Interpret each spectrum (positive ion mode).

{"spectrum_id": "S1", "pepmass": 615.4963, "z": "1+", "data": [[55.054,142,"C4H7+"],[67.054,398,"C5H7+"],[69.070,283,"C5H9+"],[71.085,394,"C5H11+"],[79.054,203,"C6H7+"],[81.070,580,"C6H9+"],[83.085,258,"C6H11+"],[93.070,370,"C7H9+"],[95.085,535,"C7H11+"],[97.101,156,"C7H13+"],[99.080,357,"C6H11O+"],[107.085,285,"C8H11+"],[109.101,294,"C8H13+"],[121.101,321,"C9H13+"],[133.101,150,"C10H13+"],[135.117,397,"C10H15+"],[147.117,140,"C11H15+"],[149.132,183,"C11H17+"],[161.132,210,"C12H17+"],[179.143,754,"C12H19O+"],[277.216,686],[615.497,999,"precursor"]]}
-> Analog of DG 36:6; mass difference +2.0157, +H2. Likely C39H66O5, observed as [M+H]+. The link is tentative. Elutes at 10.3 min.

{"spectrum_id": "S2", "pepmass": 577.4802, "z": "1+", "data": [[55.054,177,"C4H7+"],[57.070,217,"C4H9+"],[67.054,640,"C5H7+"],[69.070,350,"C5H9+"],[71.085,236,"C5H11+"],[79.054,165,"C6H7+"],[81.070,999,"C6H9+"],[83.085,381,"C6H11+"],[93.070,292,"C7H9+"],[95.085,852,"C7H11+"],[97.101,334,"C7H13+"],[107.085,214,"C8H11+"],[109.101,549,"C8H13+"],[121.101,251,"C9H13+"],[123.117,379,"C9H15+"],[133.101,194,"C10H13+"],[135.117,233,"C10H15+"],[137.132,162,"C10H17+"],[149.132,208,"C11H17+"],[263.236,173,"C18H31O+"],[279.231,437,"C18H31O2+"],[320.258,186]]}
-> Best formula C36H64O5 as [M+H]+; not identified further. Elutes at 10.0 min.

{"spectrum_id": "S3", "pepmass": 128.1179, "z": "1+", "data": [[58.065,39],[59.061,80,"C2H7N2+ (loss of C4H7N)"],[60.044,35],[70.065,244,"C4H8N+ (loss of C2H6N2)"],[71.060,42,"C3H7N2+ (loss of C3H7N)"],[83.060,23],[84.081,29],[85.076,103,"C4H9N2+ (loss of C2H5N)"],[86.060,33],[100.087,37],[111.091,999,"C6H11N2+ (loss of NH3)"],[112.095,39],[128.118,199,"precursor"]]}
-> Ion formula C6H14N3+; adduct and structure open. Elutes at 10.3 min.
Candidates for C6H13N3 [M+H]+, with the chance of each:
- 2-(2-methyl-4,5-dihydroimidazol-1-yl)ethanamine, CC1=NCCN1CCN: 10%
- something else: 90%

{"spectrum_id": "S4", "pepmass": 650.5320, "z": "1+", "data": [[67.054,416,"C5H7+"],[69.070,175,"C5H9+"],[81.070,714,"C6H9+"],[93.070,334,"C7H9+"],[95.085,611,"C7H11+"],[107.085,295,"C8H11+"],[109.101,390,"C8H13+"],[121.101,387,"C9H13+"],[123.117,251,"C9H15+"],[135.117,378,"C10H15+"],[147.117,202,"C11H15+"],[149.132,301,"C11H17+"],[161.132,177,"C12H17+"],[163.148,227,"C12H19+"],[173.132,206,"C13H17+"],[197.081,260,"C10H13O4+"],[243.210,390,"C18H27+"],[261.221,999,"C18H29O+"],[279.231,171,"C18H31O2+"],[337.273,418,"C21H37O3+"],[353.267,386,"C21H37O4+"],[615.496,382,"C39H67O5+ (loss of H2O + NH3)"]]}
-> Ion formula C39H72NO6+; adduct and structure open. Elutes at 10.2 min.

{"spectrum_id": "S5", "pepmass": 648.5178, "z": "1+", "data": [[67.054,657,"C5H7+"],[69.070,368,"C5H9+"],[79.054,283,"C6H7+"],[81.070,999,"C6H9+"],[83.085,310,"C6H11+"],[93.070,545,"C7H9+"],[95.085,846,"C7H11+"],[99.080,256,"C6H11O+"],[107.085,438,"C8H11+"],[109.101,510,"C8H13+"],[121.101,479,"C9H13+"],[133.101,304,"C10H13+"],[135.117,471,"C10H15+"],[147.117,287,"C11H15+"],[149.132,266,"C11H17+"],[161.132,255,"C12H17+"],[179.143,639,"C12H19O+"],[277.216,504,"C18H29O2+"],[335.257,273,"C21H35O3+"],[337.273,959,"C21H37O3+"],[351.252,270,"C21H35O4+"],[613.481,699,"C39H65O5+ (loss of H2O + NH3)"]]}
-> Ion formula C39H70NO6+; adduct and structure open. Elutes at 10.0 min.

{"spectrum_id": "S6", "pepmass": 380.1384, "z": "1+", "data": [[69.070,85],[83.085,25],[91.054,487,"C7H7+"],[132.081,999,"C9H10N+"],[133.084,59],[323.117,69,"C22H15N2O+ (loss of C2H3NO)"],[380.138,775,"precursor"]]}
-> Ion formula C24H18N3O2+; adduct and structure open. Class: Pyrimidodiazepines. Elutes at 10.2 min.

{"spectrum_id": "S7", "pepmass": 353.2677, "z": "1+", "data": [[67.054,499,"C5H7+"],[79.054,169,"C6H7+"],[81.070,604,"C6H9+"],[93.070,319,"C7H9+"],[95.085,580,"C7H11+"],[107.085,297,"C8H11+"],[109.101,362,"C8H13+"],[121.101,308,"C9H13+"],[123.117,224,"C9H15+"],[131.085,201,"C10H11+"],[135.117,354,"C10H15+"],[145.101,152,"C11H13+"],[147.117,149,"C11H15+"],[149.132,297,"C11H17+"],[159.117,160,"C12H15+"],[161.133,133,"C12H17+"],[163.148,226,"C12H19+"],[173.132,208,"C13H17+"],[243.210,388,"C18H27+"],[261.221,999,"C18H29O+ (loss of C3H8O3)"],[335.257,134,"C21H35O3+ (loss of H2O)"],[353.270,155,"precursor"]]}
-> Ion formula C21H37O4+; adduct and structure open. Class: Fatty Acyls. Elutes at 10.2 min.

{"spectrum_id": "S8", "pepmass": 602.5127, "z": "1+", "data": [[62.060,999,"C2H8NO+"],[67.054,197,"C5H7+"],[69.070,190,"C5H9+"],[71.049,177,"C4H7O+"],[81.070,282,"C6H9+"],[83.085,114,"C6H11+"],[93.070,107,"C7H9+"],[95.085,262,"C7H11+"],[107.086,95,"C8H11+"],[109.101,141,"C8H13+"],[121.101,131,"C9H13+"],[135.117,142,"C10H15+"],[149.132,97,"C11H17+"],[177.088,106],[222.185,111,"C14H24NO+"],[227.164,138,"C13H23O3+"],[228.167,93],[306.279,300,"C20H36NO+"],[308.293,97,"C20H38NO+"],[320.258,968,"C20H34NO2+"],[321.263,97],[322.273,242,"C20H36NO2+"]]}
-> Best ion formula, uncertain: C38H68NO4+. Elutes at 10.0 min.

{"spectrum_id": "S9", "pepmass": 613.4798, "z": "1+", "data": [[67.054,467,"C5H7+"],[69.070,174,"C5H9+"],[71.085,393,"C5H11+"],[79.054,248,"C6H7+"],[81.070,623,"C6H9+"],[83.085,186,"C6H11+"],[91.054,192,"C7H7+"],[93.070,433,"C7H9+"],[95.085,514,"C7H11+"],[99.080,353,"C6H11O+"],[105.070,191,"C8H9+"],[107.085,292,"C8H11+"],[109.101,221,"C8H13+"],[119.085,165,"C9H11+"],[121.101,315,"C9H13+"],[133.101,186,"C10H13+"],[135.117,360,"C10H15+"],[151.111,164,"C10H15O+"],[161.132,231,"C12H17+"],[179.143,999,"C12H19O+"],[277.216,870,"C18H29O2+"],[613.481,779,"precursor"]]}
-> Best ion formula, uncertain: C39H65O5+. This ion alone may not settle the call. Co-elutes with S5, which gives this ion as a fragment: possibly formed in the source. Elutes at 10.0 min.

{"spectrum_id": "S10", "pepmass": 736.5697, "z": "1+", "data": [[67.054,77,"C5H7+"],[69.070,140,"C5H9+"],[81.070,147,"C6H9+"],[83.085,111,"C6H11+"],[95.085,149,"C7H11+"],[96.081,76,"C6H10N+"],[97.101,99,"C7H13+"],[105.070,85,"C8H9+"],[109.101,88,"C8H13+"],[133.101,95,"C10H13+"],[147.116,77,"C11H15+"],[259.241,165,"C19H31+"],[276.268,999,"C19H34N+"],[277.273,111],[280.263,374,"C18H34NO+"],[294.278,101,"C19H36NO+"],[376.320,107,"C24H42NO2+"],[394.330,85,"C24H44NO3+"],[510.502,110,"C36H64N+"],[538.497,305,"C37H64NO+"],[539.501,79],[556.507,224,"C37H66NO2+"]]}
-> Likely formula C43H77NO8 ([M+H]+, ion C43H78NO8+). Elutes at 10.0 min.

{"spectrum_id": "S11", "pepmass": 586.5179, "z": "1+", "data": [[62.060,402,"C2H8NO+"],[67.054,28],[69.070,24],[81.070,43,"C6H9+"],[83.085,21],[93.070,27],[95.085,50,"C7H11+"],[98.060,24],[107.085,25],[109.101,27],[121.101,33],[135.117,23],[243.211,21],[261.220,50,"C18H29O+"],[304.263,213,"C20H34NO+"],[306.278,63,"C20H36NO+"],[308.294,999,"C20H38NO+"],[309.300,83],[322.273,61,"C20H36NO2+"],[326.305,251,"C20H40NO2+"],[327.309,24],[586.518,147,"precursor"]]}
-> Best ion formula, uncertain: C38H68NO3+. Elutes at 10.0 min.

{"spectrum_id": "S12", "pepmass": 313.2730, "z": "1+", "data": [[55.054,44,"C4H7+"],[57.034,161,"C3H5O+"],[57.070,516,"C4H9+"],[67.054,79,"C5H7+"],[69.070,102,"C5H9+"],[71.085,433,"C5H11+"],[81.070,158,"C6H9+"],[83.085,164,"C6H11+"],[85.101,261,"C6H13+"],[89.059,32],[95.085,254,"C7H11+"],[97.101,87,"C7H13+"],[103.075,25,"C5H11O2+"],[109.101,130,"C8H13+"],[123.117,65,"C9H15+"],[137.132,22,"C10H17+"],[239.237,47,"C16H31O+ (loss of C3H6O2)"],[257.247,51,"C16H33O2+ (loss of C3H4O)"],[268.096,37],[273.075,24],[298.273,22],[313.273,999,"precursor"]]}
-> Ion formula C19H37O3+; adduct and structure open. Class: Glycerolipids. Elutes at 10.1 min.

{"spectrum_id": "S13", "pepmass": 594.5077, "z": "1+", "data": [[67.054,559,"C5H7+"],[69.070,370,"C5H9+"],[79.054,311,"C6H7+"],[81.070,999,"C6H9+"],[83.085,302,"C6H11+"],[93.070,626,"C7H9+"],[95.085,745,"C7H11+"],[97.065,217,"C6H9O+"],[105.070,201,"C8H9+"],[107.085,349,"C8H11+"],[109.101,332,"C8H13+"],[121.101,411,"C9H13+"],[133.101,335,"C10H13+"],[135.117,412,"C10H15+"],[139.112,509,"C9H15O+"],[147.117,223,"C11H15+"],[149.132,371,"C11H17+"],[159.117,253,"C12H15+"],[161.132,253,"C12H17+"],[195.138,607,"C12H19O2+"],[277.216,635,"C18H29O2+"],[295.226,449,"C18H31O3+"]]}
-> Likely formula C36H64O5 ([M+NH4]+, ion C36H68NO5+). Elutes at 10.3 min.

{"spectrum_id": "S14", "pepmass": 113.0707, "z": "1+", "data": [[54.034,110,"C3H4N+ (loss of C2H5NO)"],[69.033,105,"C4H5O+ (loss of CH4N2)"],[70.065,47,"C4H8N+ (loss of HNCO)"],[71.060,22],[83.060,999,"C4H7N2+ (loss of CH2O)"],[84.064,37],[95.060,36],[96.081,44],[113.071,78,"precursor"]]}
-> Ion formula C5H9N2O+; adduct and structure open. Elutes at 10.1 min.

{"spectrum_id": "S15", "pepmass": 110.0711, "z": "1+", "data": [[56.050,6],[67.054,11],[68.050,76,"C4H6N+ (loss of CH2N2)"],[69.045,156,"C3H5N2+ (loss of C2H3N)"],[70.065,124,"C4H8N+ (loss of CN2)"],[81.045,11,"C4H5N2+ (loss of CH3N)"],[82.065,16],[83.060,40,"C4H7N2+ (loss of HCN)"],[84.080,6],[88.004,29],[93.045,23,"C5H5N2+ (loss of NH3)"],[94.065,25],[96.068,11],[97.009,13],[110.071,999,"precursor"]]}
-> Ion formula C5H8N3+; adduct and structure open. Elutes at 10.2 min.

{"spectrum_id": "S16", "pepmass": 149.0818, "z": "1+", "data": [[66.034,22],[67.029,999,"C3H3N2+ (loss of C4H6N2)"],[67.054,30],[68.050,22],[81.070,90],[93.070,94],[105.070,78],[107.060,118,"C6H7N2+ (loss of CH2N2)"],[107.086,84],[108.056,25],[108.068,99],[109.076,80,"C6H9N2+ (loss of CN2)"],[121.101,49],[122.071,107,"C6H8N3+ (loss of HCN)"],[140.082,58],[149.082,533,"precursor"]]}
-> Ion formula C7H9N4+; adduct and structure open. Elutes at 10.3 min.

{"spectrum_id": "S17", "pepmass": 446.2887, "z": "1+", "data": [[57.070,93,"C4H9+"],[69.070,105,"C5H9+"],[95.085,123,"C7H11+"],[97.101,102,"C7H13+"],[105.070,124,"C8H9+"],[119.085,131,"C9H11+"],[138.018,127,"C6H4NO3+"],[159.117,102,"C12H15+"],[161.132,422,"C12H17+"],[165.090,198,"C10H13O2+"],[168.102,95,"C9H14NO2+"],[170.118,174,"C9H16NO2+"],[182.117,111,"C10H16NO2+"],[196.097,105,"C10H14NO3+"],[214.107,999,"C10H16NO4+"],[215.110,111],[356.221,142,"C22H30NO3+ (loss of C4H10O2)"],[392.256,111,"C23H36O5+•"],[410.268,302,"C26H36NO3+ (loss of 2 H2O)"],[428.278,322,"C26H38NO4+ (loss of H2O)"],[428.364,131],[446.288,138,"precursor"]]}
-> Likely formula C26H39NO5 ([M+H]+, ion C26H40NO5+). Elutes at 10.2 min.

{"spectrum_id": "S18", "pepmass": 395.3297, "z": "1+", "data": [[57.070,218,"C4H9+"],[69.070,999,"C5H9+"],[81.070,110,"C6H9+"],[83.049,493,"C5H7O+"],[83.085,314,"C6H11+"],[95.085,89,"C7H11+"],[97.065,774,"C6H9O+"],[107.085,72,"C8H11+"],[109.101,78,"C8H13+"],[119.085,191,"C9H11+"],[125.132,182,"C9H17+"],[131.085,103,"C10H11+"],[145.101,83,"C11H13+"],[187.148,179,"C14H19+"],[213.163,213,"C16H21+"],[268.181,92],[269.186,219],[311.272,73,"C23H35+ (loss of C5H8O)"],[313.288,123,"C23H37+ (loss of C5H6O)"],[337.288,499,"C25H37+ (loss of C3H6O)"],[338.292,89],[395.329,803,"precursor"]]}
-> Ion formula C28H43O+; adduct and structure open. Class: Steroids and steroid derivatives. Elutes at 10.0 min.

{"spectrum_id": "S19", "pepmass": 322.2732, "z": "1+", "data": [[62.060,999,"C2H8NO+"],[67.054,64,"C5H7+"],[79.054,26],[81.070,99,"C6H9+"],[93.070,49,"C7H9+"],[95.085,102,"C7H11+"],[107.085,52,"C8H11+"],[109.101,43,"C8H13+"],[121.101,52,"C9H13+"],[123.116,26],[135.116,39],[145.101,23],[149.132,31],[159.117,21],[163.148,32],[173.132,21],[177.164,35],[243.210,57,"C18H27+ (loss of C2H9NO2)"],[261.221,66,"C18H29O+ (loss of C2H7NO)"],[304.263,29],[322.273,219,"precursor"]]}
-> Ion formula C20H36NO2+; adduct and structure open. Class: Organonitrogen compounds. Elutes at 10.1 min.

{"spectrum_id": "S20", "pepmass": 111.0915, "z": "1+", "data": [[54.034,6],[56.050,13,"C3H6N+ (loss of C3H5N)"],[58.065,5],[68.049,48,"C4H6N+ (loss of C2H5N)"],[69.045,65,"C3H5N2+ (loss of C3H6)"],[70.065,181,"C4H8N+ (loss of C2H3N)"],[71.060,51,"C3H7N2+ (loss of C3H4)"],[83.060,28,"C4H7N2+ (loss of C2H4)"],[84.081,18,"C5H10N+ (loss of HCN)"],[85.040,16],[85.076,21,"C4H9N2+ (loss of C2H2)"],[88.004,16],[93.045,5],[94.065,36,"C6H8N+ (loss of NH3)"],[95.060,25,"C5H7N2+ (loss of CH4)"],[96.068,6],[97.009,20],[111.091,999,"precursor"]]}
-> Ion formula C6H11N2+; adduct and structure open. Elutes at 10.3 min.

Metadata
Species named by the depositors: Alternaria
Instrument: Q Exactive
Study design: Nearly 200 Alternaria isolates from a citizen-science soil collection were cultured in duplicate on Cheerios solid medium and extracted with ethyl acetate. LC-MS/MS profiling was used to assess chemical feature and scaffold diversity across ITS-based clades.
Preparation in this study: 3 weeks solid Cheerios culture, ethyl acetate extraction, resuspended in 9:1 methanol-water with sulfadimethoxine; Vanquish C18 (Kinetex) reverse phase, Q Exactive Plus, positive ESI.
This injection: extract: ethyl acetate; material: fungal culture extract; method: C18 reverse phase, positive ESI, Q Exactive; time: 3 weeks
Study: Chemical and Genetic Fungal Diversity
Repository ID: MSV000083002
